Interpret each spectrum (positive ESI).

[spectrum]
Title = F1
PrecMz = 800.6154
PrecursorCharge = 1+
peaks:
peak 184.0732 / 100.0 <C5H15NO4P+>
peak 86.0961 / 15.4 <C5H12N+>
peak 124.9993 / 12.7 <C2H6O4P+>
peak 383.8128 / 3.2
peak 146.1740 / 3.2
peak 188.8467 / 3.1
peak 507.8831 / 3.0
peak 59.9337 / 2.8
ID: The ion is C45H87NO8P+. Class: Glycerophospholipids. Retention 1346 s.

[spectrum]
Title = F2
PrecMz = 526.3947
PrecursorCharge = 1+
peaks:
peak 103.0388 / 100.0 <C4H7O3+>
peak 89.0595 / 57.3 <C4H9O2+>
peak 133.0859 / 54.1 <C6H13O3+>
peak 87.0439 / 29.0 <C4H7O2+>
peak 131.0703 / 16.9 <C6H11O3+>
peak 147.0652 / 10.8 <C6H11O4+>
peak 175.0966 / 9.3 <C8H15O4+>
peak 177.1121 / 8.3 <C8H17O4+>
peak 103.0751 / 6.2 <C5H11O2+>
peak 107.0702 / 6.1 <C4H11O3+>
peak 163.0967 / 4.4 <C7H15O4+>
peak 121.0860 / 4.4 <C5H13O3+>
peak 209.1385 / 3.5
peak 207.1226 / 3.4
ID: C26H56NO9+; most likely C26H52O9 as [M+NH4]+. No structure assigned. Class: Carboxylic acids and derivatives. Retention 1152 s.
Chance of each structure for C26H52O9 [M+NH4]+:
- 0.12 CCCCCCCCCCCCOC(=O)COCCOCCOCCOCCOCCOCCO (in silico)
- 0.88 none of these

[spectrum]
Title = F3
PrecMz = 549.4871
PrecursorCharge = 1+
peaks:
peak 95.0852 / 100.0 <C7H11+>
peak 81.0695 / 79.9 <C6H9+>
peak 109.1008 / 53.2 <C8H13+>
peak 121.1008 / 44.8 <C9H13+>
peak 83.0850 / 44.3 <C6H11+>
peak 135.1165 / 39.9 <C10H15+>
peak 71.0853 / 38.0 <C5H11+>
peak 97.1010 / 37.2 <C7H13+>
peak 67.0540 / 36.9 <C5H7+>
peak 69.0695 / 36.4 <C5H9+>
peak 85.1009 / 35.4 <C6H13+>
peak 123.1166 / 29.0 <C9H15+>
peak 93.0695 / 25.5 <C7H9+>
peak 57.0695 / 22.1 <C4H9+>
ID: C35H65O4+; most likely C35H66O5 as [M+H-H2O]+. No structure assigned. Class: Glycerolipids. Retention 1491 s.

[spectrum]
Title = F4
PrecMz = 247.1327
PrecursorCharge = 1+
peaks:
peak 202.0977 / 100.0 <C13H14O2+•>
peak 187.1112 / 59.3 <C13H15O+ (C2H4O2 lost)>
peak 201.1265 / 56.2 <C14H17O+ (CH2O2 lost)>
peak 159.0802 / 53.4 <C11H11O+ (C4H8O2 lost)>
peak 187.0746 / 52.5 <C12H11O2+ (C3H8O lost)>
peak 219.1231 / 50.3
peak 159.1160 / 47.1 <C12H15+ (C3H4O3 lost)>
peak 201.0901 / 45.2 <C13H13O2+ (C2H6O lost)>
peak 229.1219 / 40.8 <C15H17O2+ (H2O lost)>
peak 173.0957 / 39.5 <C12H13O+ (C3H6O2 lost)>
peak 157.1005 / 29.6 <C12H13+ (C3H6O3 lost)>
peak 125.9089 / 23.4
peak 177.0893 / 22.8
peak 165.1109 / 21.7
ID: The ion is C15H19O3+. Retention 1525 s.
Chance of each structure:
- 0.11 C=C1C(=O)OC2C1CCC(C)C(CCC(=O)O)C2(C)O as [M+H-2H2O]+
- 0.11 Zaluzanin C, C=C1C(=O)OC2C1CCC(=C)C1CC(O)C(=C)C12 as [M+H]+
- 0.06 Arglabin, C=C1C(=O)OC2C1CCC1(C)OC13CC=C(C)C23 as [M+H]+
- 0.05 Estafiatin, C=C1C(=O)OC2C1CCC(=C)C1CC3OC3(C)C12 as [M+H]+
- 0.67 none of these

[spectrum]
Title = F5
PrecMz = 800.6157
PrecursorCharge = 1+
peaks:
peak 184.0732 / 100.0 <C5H15NO4P+>
peak 86.0961 / 13.1 <C5H12N+>
peak 124.9997 / 10.5 <C2H6O4P+>
ID: The ion is C45H87NO8P+. Class: Glycerophospholipids. Retention 1281 s.

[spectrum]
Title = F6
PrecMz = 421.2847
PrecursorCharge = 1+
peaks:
peak 251.0812 / 100.0 <C15H11N2O2+ (C12H26 lost)>
peak 350.1987 / 41.6 <C22H26N2O2+•>
peak 322.1628 / 34.5
peak 308.1512 / 20.1 <C19H20N2O2+•>
peak 309.1599 / 17.3 <C19H21N2O2+ (C8H16 lost)>
peak 321.1579 / 13.6
peak 421.2831 / 9.7 <C27H37N2O2+ precursor>
peak 351.2104 / 4.7
peak 292.1353 / 3.2
peak 239.0824 / 2.5
peak 350.2373 / 2.4
peak 70.9187 / 2.3
peak 265.8567 / 2.3
peak 271.2303 / 2.3
ID: C27H37N2O2+; most likely C27H36N2O2 as [M+H]+. No structure assigned. Class: Anthracenes. Retention 1368 s.
Chance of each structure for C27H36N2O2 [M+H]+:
- 0.10 1-(2-ethylhexylamino)-4-(pentylamino)anthracene-9,10-dione, CCCCCNc1ccc(NCC(CC)CCCC)c2c1C(=O)c1ccccc1C2=O
- 0.09 CCCCCCCCNc1ccc(NCCCCC)c2c1C(=O)c1ccccc1C2=O (in silico)
- 0.09 CCCCC(CC)CNc1ccc(NCCC(C)C)c2c1C(=O)c1ccccc1C2=O
- 0.72 none of these

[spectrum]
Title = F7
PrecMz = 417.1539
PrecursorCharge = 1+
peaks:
peak 399.1435 / 100.0 <C22H23O7+ (H2O lost)>
peak 339.1224 / 47.2 <C20H19O5+ (C2H6O3 lost)>
peak 381.1330 / 42.1 <C22H21O6+ (2 H2O lost)>
peak 371.1487 / 40.2 <C21H23O6+ (CH2O2 lost)>
peak 357.1331 / 22.7 <C20H21O6+ (C2H4O2 lost)>
peak 338.1138 / 16.7 <C20H18O5+•>
peak 363.1219 / 14.6 <C22H19O5+ (3 H2O lost)>
peak 329.1014 / 12.1 <C18H17O6+ (C4H8O2 lost)>
peak 239.1064 / 8.4 <C16H15O2+ (C6H10O6 lost)>
peak 121.0285 / 7.5 <C7H5O2+>
peak 328.0941 / 6.4
peak 353.1382 / 5.2 <C21H21O5+ (CH2O2 + H2O lost)>
peak 361.1447 / 4.6
peak 399.1000 / 4.6
ID: C22H25O8+; most likely C22H24O8 as [M+H]+. No structure assigned. Retention 1233 s.

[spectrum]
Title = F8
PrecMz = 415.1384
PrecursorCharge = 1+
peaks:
peak 397.1281 / 100.0 <C22H21O7+ (H2O lost)>
peak 415.1386 / 26.4 <C22H23O8+ precursor>
peak 379.1169 / 24.3 <C22H19O6+ (2 H2O lost)>
peak 382.1051 / 16.6 <C21H18O7+•>
peak 369.1328 / 15.2 <C21H21O6+ (CH2O2 lost)>
peak 355.1209 / 5.0
peak 397.0845 / 3.6
peak 119.0855 / 3.3
peak 351.1227 / 3.3
peak 354.0748 / 2.7
ID: C22H23O8+; most likely C22H22O8 as [M+H]+. No structure assigned. Retention 1177 s.

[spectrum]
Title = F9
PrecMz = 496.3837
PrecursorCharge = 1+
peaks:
peak 117.0542 / 100.0 <C5H9O3+>
peak 89.0592 / 25.5 <C4H9O2+>
peak 133.0862 / 20.1 <C6H13O3+>
peak 85.1005 / 8.7 <C6H13+>
peak 95.0852 / 8.5 <C7H11+>
peak 71.0847 / 8.2 <C5H11+>
peak 338.9689 / 5.6
peak 177.1107 / 5.2
peak 59.0484 / 4.9 <C3H7O+>
peak 356.9235 / 4.3
peak 234.0025 / 4.2
peak 296.7368 / 3.7
peak 162.9320 / 3.6
peak 245.0891 / 3.6
ID: C25H54NO8+; most likely C25H50O8 as [M+NH4]+. No structure assigned. Class: Carboxylic acids and derivatives. Retention 1207 s.
Chance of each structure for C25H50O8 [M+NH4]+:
- 0.55 CCCCCCCCCCCCOCCOCCOCCOCCOCCOCC(=O)OC
- 0.45 none of these

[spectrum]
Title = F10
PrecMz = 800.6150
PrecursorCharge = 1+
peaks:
peak 184.0732 / 100.0 <C5H15NO4P+>
peak 86.0962 / 13.7 <C5H12N+>
peak 124.9995 / 10.5 <C2H6O4P+>
peak 98.9843 / 2.1
ID: C45H87NO8P+; most likely C45H86NO8P as [M+H]+. No structure assigned. Class: Glycerophospholipids. Retention 1301 s.

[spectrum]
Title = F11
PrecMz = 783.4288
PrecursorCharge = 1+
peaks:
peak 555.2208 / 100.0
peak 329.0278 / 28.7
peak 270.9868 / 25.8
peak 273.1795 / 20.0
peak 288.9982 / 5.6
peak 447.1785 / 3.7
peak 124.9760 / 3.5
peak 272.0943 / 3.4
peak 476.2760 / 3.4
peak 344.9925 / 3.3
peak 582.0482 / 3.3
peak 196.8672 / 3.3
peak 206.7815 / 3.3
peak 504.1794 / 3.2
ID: No confident match or formula. Retention 1436 s.

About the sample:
Mass spectrometer: Q Exactive
Run details: run type: blank
Project: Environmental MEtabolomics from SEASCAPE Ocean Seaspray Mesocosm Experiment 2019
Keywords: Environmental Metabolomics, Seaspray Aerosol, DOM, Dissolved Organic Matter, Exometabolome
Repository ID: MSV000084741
